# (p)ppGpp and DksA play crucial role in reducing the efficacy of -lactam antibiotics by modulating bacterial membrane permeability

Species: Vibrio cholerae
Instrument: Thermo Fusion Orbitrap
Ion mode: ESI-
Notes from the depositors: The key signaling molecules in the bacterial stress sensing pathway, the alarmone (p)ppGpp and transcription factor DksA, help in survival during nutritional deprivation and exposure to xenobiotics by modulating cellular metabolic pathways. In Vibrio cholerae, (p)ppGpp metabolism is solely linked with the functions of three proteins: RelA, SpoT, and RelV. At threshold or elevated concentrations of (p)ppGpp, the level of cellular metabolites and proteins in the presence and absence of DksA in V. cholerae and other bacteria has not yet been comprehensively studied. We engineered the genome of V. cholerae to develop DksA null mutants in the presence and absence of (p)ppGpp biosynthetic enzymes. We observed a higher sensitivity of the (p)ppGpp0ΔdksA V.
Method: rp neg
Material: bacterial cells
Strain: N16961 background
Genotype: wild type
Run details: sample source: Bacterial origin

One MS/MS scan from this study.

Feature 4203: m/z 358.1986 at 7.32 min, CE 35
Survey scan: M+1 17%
78.985 / 18, 93.972 / 17, 128.035 / 34 [C5H6NO3-], 130.087 / 59 [C6H12NO2-], 183.114 / 22 [C9H15N2O2-], 185.165 / 46 [C10H21N2O-], 209.093 / 38 [C10H13N2O3-], 229.156 / 32 [C11H21N2O3-], 294.099 / 20, 358.197 / 100 [C16H28N3O6- (precursor)]
Best ion formula, uncertain: C16H28N3O6-.
Structure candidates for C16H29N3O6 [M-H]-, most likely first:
  Glu-Val-Leu, CC(C)CC(NC(=O)C(NC(=O)C(N)CCC(=O)O)C(C)C)C(=O)O: 0.11
  Glu-Val-Ile, CCC(C)C(NC(=O)C(NC(=O)C(N)CCC(=O)O)C(C)C)C(=O)O: 0.10
  CCC(C)C(NC(=O)C(NC(=O)CCC(N)C(=O)O)C(C)C)C(=O)O (in silico): 0.04
  something else: 0.75
